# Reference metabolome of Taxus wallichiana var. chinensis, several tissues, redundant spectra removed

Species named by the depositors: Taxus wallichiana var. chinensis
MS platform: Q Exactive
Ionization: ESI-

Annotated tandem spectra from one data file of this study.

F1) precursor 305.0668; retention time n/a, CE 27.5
305.067 100 precursor
125.024 79 C6H5O3-
137.024 28 C7H5O3-
109.030 20 C6H5O2-
165.019 18 C8H5O4-
161.024 18 C9H5O3-
219.066 17 C12H11O4- loss of C3H2O3
167.035 16 C8H7O4-
139.004 13
287.057 13 C15H11O6- loss of H2O
139.041 12 C7H7O3-
111.009 9
123.009 9
179.035 8 C9H7O4-
Result: Formula C15H14O7, ion [M-H]-. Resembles Epigallocatechin (Oc1cc(O)c2c(c1)OC(c1cc(O)c(O)c(O)c1)C(O)C2) but not peak for peak; possibly an isomer. Compound class: Phenylpropanoids and polyketides > Flavonoids.

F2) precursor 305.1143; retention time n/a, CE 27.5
138.056 100 C7H8NO2-
305.114 20 precursor
261.125 9 C14H17N2O3- loss of CO2
233.093 7 C12H13N2O3- loss of C3H4O2
Result: Likely formula C15H18N2O5 ([M-H]-, ion C15H17N2O5-).

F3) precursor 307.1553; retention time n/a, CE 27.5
265.145 100 C15H21O4- loss of C2H2O
221.155 90 C14H21O2- loss of C3H2O3
307.156 66 precursor
59.014 42 C2H3O2-
263.166 24 C16H23O3- loss of CO2
237.150 17 C14H21O3- loss of C3H2O2
279.160 17 C16H23O4- loss of CO
245.154 14 C16H21O2- loss of CH2O3
203.145 5 C14H19O-
191.144 5 C13H19O-
230.132 4
247.133 4
219.139 4 C14H19O2- loss of C3H4O3
Result: Likely formula C17H24O5 ([M-H]-, ion C17H23O5-). Class: Prenol lipids.

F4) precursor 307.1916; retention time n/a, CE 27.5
289.181 100 C18H25O3- loss of H2O
307.192 74 precursor
209.119 50 C12H17O3- loss of C6H10O
245.191 41 C17H25O- loss of CH2O3
163.113 24 C11H15O-
185.119 22 C10H17O3-
125.097 19 C8H13O-
83.014 14 C4H3O2-
137.097 13 C9H13O-
191.144 13 C13H19O-
225.113 13 C12H17O4- loss of C6H10
123.045 7 C7H7O2-
97.066 7 C6H9O-
207.102 6 C12H15O3-
Result: Likely formula C18H28O4 ([M-H]-, ion C18H27O4-).

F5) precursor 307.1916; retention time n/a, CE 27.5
307.192 100 precursor
209.118 55 C12H17O3- loss of C6H10O
289.182 33 C18H25O3- loss of H2O
181.124 28 C11H17O2-
245.191 27 C17H25O- loss of CH2O3
165.128 21 C11H17O-
151.113 19 C10H15O-
97.066 17 C6H9O-
191.108 15 C12H15O2-
57.034 12 C3H5O-
155.108 12 C9H15O2-
111.081 11 C7H11O-
211.135 11 C12H19O3- loss of C6H8O
71.014 6 C3H3O2-
Result: Likely formula C18H28O4 ([M-H]-, ion C18H27O4-).

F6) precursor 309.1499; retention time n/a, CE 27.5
309.150 100 precursor
294.126 29 C19H18O3-•
279.103 24 C18H15O3- loss of C2H6
238.100 12 C16H14O2-•
293.118 11 C19H17O3- loss of CH4
251.072 2 C16H11O3- loss of C4H10
266.096 2
Result: Ion formula C20H21O3-; adduct and structure open.

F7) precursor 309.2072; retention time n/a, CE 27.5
171.103 100 C9H15O3-
309.207 91 precursor
291.197 50 C18H27O3- loss of H2O
137.097 23 C9H13O-
185.119 23 C10H17O3-
197.118 20 C11H17O3-
119.087 18 C9H11-
125.097 10 C8H13O-
213.113 10 C11H17O4- loss of C7H12
211.134 9 C12H19O3- loss of C6H10O
99.009 8 C4H3O3-
273.186 7 C18H25O2- loss of 2 H2O
111.081 5 C7H11O-
201.113 5 C10H17O4-
Result: Ion formula C18H29O4-; adduct and structure open. Class: Fatty Acyls.

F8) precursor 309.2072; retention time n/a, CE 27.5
197.118 100 C11H17O3-
309.207 58 precursor
111.082 25 C7H11O-
291.197 15 C18H27O3- loss of H2O
169.123 10 C10H17O2-
211.134 10 C12H19O3- loss of C6H10O
Result: Ion formula C18H29O4-; adduct and structure open.

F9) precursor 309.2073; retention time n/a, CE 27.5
309.207 100 precursor
291.197 39 C18H27O3- loss of H2O
197.119 23 C11H17O3-
195.139 13 C12H19O2-
221.155 12 C14H21O2- loss of C4H8O2
223.134 9 C13H19O3- loss of C5H10O
111.082 8 C7H11O-
59.014 4 C2H3O2-
57.035 3 C3H5O-
109.066 3 C7H9O-
179.144 3 C12H19O-
211.134 3 C12H19O3- loss of C6H10O
71.050 2 C4H7O-
97.066 2 C6H9O-
Result: Ion formula C18H29O4-; adduct and structure open.

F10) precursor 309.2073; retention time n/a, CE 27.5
197.118 100 C11H17O3-
309.207 73 precursor
111.081 33 C7H11O-
291.197 28 C18H27O3- loss of H2O
211.134 10 C12H19O3- loss of C6H10O
169.124 10 C10H17O2-
263.202 7 C17H27O2- loss of CH2O2
Result: Ion formula C18H29O4-; adduct and structure open.

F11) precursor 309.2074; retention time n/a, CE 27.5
291.196 100 C18H27O3- loss of H2O
209.118 54 C12H17O3-
309.208 39 precursor
125.097 15 C8H13O-
83.014 12 C4H3O2-
139.113 11 C9H15O-
165.129 11 C11H17O-
155.124 8
130.162 8
247.203 8
59.014 7 C2H3O2-
56.068 5
Result: Ion formula C18H29O4-; adduct and structure open. Class: Fatty Acyls.

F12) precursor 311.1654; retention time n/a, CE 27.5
311.165 100 precursor
241.123 52 C16H17O2- loss of C4H6O
187.076 20 C12H11O2-
123.082 12 C8H11O-
269.154 9 C18H21O2- loss of C2H2O
189.092 7 C12H13O2-
188.084 6 C12H12O2-•
121.066 5 C8H9O-
107.050 3 C7H7O-
281.118 2 C18H17O3- loss of C2H6
Result: Ion formula C20H23O3-; adduct and structure open.

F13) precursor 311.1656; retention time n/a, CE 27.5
311.165 100 precursor
296.142 68 C19H20O3-•
281.117 4
Result: Likely formula C20H24O3 ([M-H]-, ion C20H23O3-).

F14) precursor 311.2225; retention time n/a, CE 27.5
311.223 100 precursor
293.212 19 C18H29O3- loss of H2O
195.139 13 C12H19O2-
183.013 13
265.216 3
183.139 3 C11H19O2-
108.081 2
52.054 1
Result: Ion formula C18H31O4-; adduct and structure open. Class: Fatty Acyls.

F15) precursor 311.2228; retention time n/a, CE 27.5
311.223 100 precursor
211.134 21 C12H19O3-
293.213 12 C18H29O3- loss of H2O
129.092 9 C7H13O2-
197.118 9 C11H17O3-
181.123 8 C11H17O2-
113.097 7 C7H13O-
99.081 3 C6H11O-
59.014 3 C2H3O2-
199.134 2 C11H19O3-
171.103 2 C9H15O3-
155.107 2 C9H15O2-
193.123 2 C12H17O2-
183.138 2 C11H19O2-
Result: Ion formula C18H31O4-; adduct and structure open.

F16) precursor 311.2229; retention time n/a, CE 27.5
311.223 100 precursor
211.134 21 C12H19O3-
293.213 14 C18H29O3- loss of H2O
197.118 13 C11H17O3-
183.139 5 C11H19O2-
129.092 5 C7H13O2-
169.123 5 C10H17O2-
181.123 5 C11H17O2-
199.134 3 C11H19O3-
113.097 3 C7H13O-
151.112 2 C10H15O-
193.122 2
99.082 2 C6H11O-
276.174 1
Result: Ion formula C18H31O4-; adduct and structure open.

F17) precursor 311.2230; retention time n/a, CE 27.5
311.223 100 precursor
171.103 54 C9H15O3-
223.207 24 C15H27O- loss of C3H4O3
293.212 16 C18H29O3- loss of H2O
139.113 13 C9H15O-
185.119 12 C10H17O3-
267.196 7 C16H27O3- loss of C2H4O
201.113 5 C10H17O4-
127.113 5 C8H15O-
155.107 2 C9H15O2-
211.133 2
275.202 2 C18H27O2- loss of 2 H2O
Result: Ion formula C18H31O4-; adduct and structure open.

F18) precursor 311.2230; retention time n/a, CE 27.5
311.223 100 precursor
249.222 78 C17H29O- loss of CH2O3
293.212 28 C18H29O3- loss of H2O
267.233 5 C17H31O2- loss of CO2
Result: Ion formula C18H31O4-; adduct and structure open. Class: Fatty Acyls.

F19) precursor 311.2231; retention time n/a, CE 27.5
293.212 100 C18H29O3- loss of H2O
211.134 40 C12H19O3-
311.222 13 precursor
185.118 8 C10H17O3-
139.113 6 C9H15O-
171.104 4 C9H15O3-
Result: Ion formula C18H31O4-; adduct and structure open. Class: Fatty Acyls.

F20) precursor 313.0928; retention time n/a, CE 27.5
59.014 100 C2H3O2-
89.024 61 C3H5O3-
71.014 49 C3H3O2-
101.024 33 C4H5O3-
313.093 30 precursor
113.024 22 C5H5O3-
119.035 20 C4H7O4-
85.029 9 C4H5O2-
Result: Likely formula C14H18O8 ([M-H]-, ion C14H17O8-). Class: Organooxygen compounds.
Structure candidates for C14H18O8 [M-H]-, most likely first: Mandelic acid O-Glucopyranoside, O=C(O)C(OC1OC(CO)C(O)C(O)C1O)c1ccccc1: 18% | O=C(O)c1ccccc1COC1OC(CO)C(O)C(O)C1O: 3% | something else: 79%

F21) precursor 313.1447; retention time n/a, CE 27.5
295.134 100 C19H19O3- loss of H2O
313.145 55 precursor
280.111 23 C18H16O3-•
251.108 10 C17H15O2- loss of C2H6O2
252.080 6
252.116 5
Result: Ion formula C19H21O4-; adduct and structure open.

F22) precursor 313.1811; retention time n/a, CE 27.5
313.181 100 precursor
59.014 3 C2H3O2-
243.139 2 C16H19O2- loss of C4H6O
271.227 1
311.167 1
123.081 1 C8H11O-
135.081 1 C9H11O-
Result: Ion formula C20H25O3-; adduct and structure open.

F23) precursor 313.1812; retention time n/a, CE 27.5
313.181 100 precursor
214.100 4 C14H14O2-•
215.108 4 C14H15O2- loss of C6H10O
227.108 2 C15H15O2- loss of C5H10O
298.159 2 C19H22O3-•
297.151 1 C19H21O3- loss of CH4
Result: Ion formula C20H25O3-; adduct and structure open. Class: Prenol lipids.

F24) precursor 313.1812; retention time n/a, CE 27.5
313.181 100 precursor
298.157 54 C19H22O3-•
242.131 4
Result: Ion formula C20H25O3-; adduct and structure open.

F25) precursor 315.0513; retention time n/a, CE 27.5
300.028 100 C15H8O7-•
315.052 83 precursor
151.004 15
107.014 5
164.012 5
Result: Ion formula C16H11O7-; adduct and structure open. Class: Flavonoids.

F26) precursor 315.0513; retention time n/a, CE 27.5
315.051 100 precursor
125.024 73 C6H5O3-
177.019 52 C9H5O4-
137.024 34 C7H5O3-
145.029 22 C9H5O2-
271.061 15 C15H11O5- loss of CO2
149.024 13 C8H5O3-
297.040 13 C16H9O6- loss of H2O
287.020 12
161.061 11
185.061 10 C12H9O2-
187.041 10 C11H7O3-
269.046 9 C15H9O5- loss of CH2O2
247.061 8
Result: Ion formula C16H11O7-; adduct and structure open.

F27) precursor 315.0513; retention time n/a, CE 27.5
315.051 100 precursor
297.041 91 C16H9O6- loss of H2O
269.045 39 C15H9O5- loss of CH2O2
229.050 20 C13H9O4- loss of C3H2O3
271.061 15 C15H11O5- loss of CO2
247.060 9
231.030 9 C12H7O5- loss of C4H4O2
165.019 8 C8H5O4-
177.019 8 C9H5O4-
227.035 7 C13H7O4- loss of C3H4O3
213.018 6
189.019 6
268.039 5
201.056 5 C12H9O3-
Result: Ion formula C16H11O7-; adduct and structure open.

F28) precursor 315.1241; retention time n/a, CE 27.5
244.074 100 C14H12O4-•
315.124 92 precursor
229.051 84 C13H9O4- loss of C5H10O
87.045 46 C4H7O2-
287.129 40 C17H19O4- loss of CO
160.053 22 C10H8O2-•
201.056 17 C12H9O3-
300.101 14 C17H16O5-•
175.076 12 C11H11O2-
212.048 9
215.071 9 C13H11O3-
227.071 8 C14H11O3- loss of C4H8O2
113.061 8 C6H9O2-
282.089 7
Result: Likely formula C18H20O5 ([M-H]-, ion C18H19O5-).
Structure candidates for C18H20O5 [M-H]-, most likely first: C=C(C)c1oc2ccc(C(=O)COC(=O)C(C)C)cc2c1OC: 40% | something else: 60%

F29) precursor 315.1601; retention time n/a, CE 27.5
315.161 100 precursor
300.136 7 C18H20O4-•
285.113 6 C17H17O4- loss of C2H6
173.097 4 C12H13O-
217.088 4 C13H13O3- loss of C6H10O
97.066 3 C6H9O-
59.014 3 C2H3O2-
299.129 2 C18H19O4- loss of CH4
271.170 1 C18H23O2- loss of CO2
229.085 1
257.083 1 C15H13O4- loss of C4H10
216.997 1
Result: Ion formula C19H23O4-; adduct and structure open.

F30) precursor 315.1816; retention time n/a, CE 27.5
59.014 100 C2H3O2-
271.207 6
255.159 5 C14H23O4- loss of C2H4O2
237.150 4 C14H21O3- loss of C2H6O3
Result: Ion formula C16H27O6-; adduct and structure open.

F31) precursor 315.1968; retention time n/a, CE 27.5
315.197 100 precursor
269.191 10 C19H25O- loss of CH2O2
123.082 10 C8H11O-
271.207 3 C19H27O- loss of CO2
297.240 1
255.177 1
210.885 1
298.776 1
59.014 1 C2H3O2-
79.879 1
170.174 1
Result: Ion formula C20H27O3-; adduct and structure open.

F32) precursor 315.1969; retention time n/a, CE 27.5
315.197 100 precursor
243.175 28 C17H23O- loss of C3H4O2
71.014 6 C3H3O2-
201.128 2 C14H17O-
245.857 1
271.206 1 C19H27O- loss of CO2
241.158 1
Result: Ion formula C20H27O3-; adduct and structure open.

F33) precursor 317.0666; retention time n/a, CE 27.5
317.067 100 precursor
299.056 47 C16H11O6- loss of H2O
271.061 44 C15H11O5- loss of CH2O2
255.066 37 C15H11O4- loss of CH2O3
211.077 33 C14H11O2-
237.056 20 C15H9O3- loss of CH4O4
193.066 14 C14H9O-
281.046 11 C16H9O5- loss of 2 H2O
181.066 10 C13H9O-
72.993 8 C2HO3-
211.041 7
199.076 5 C13H11O2-
243.066 2 C14H11O4- loss of C2H2O3
225.056 2 C14H9O3- loss of C2H4O4
Result: Ion formula C16H13O7-; adduct and structure open.
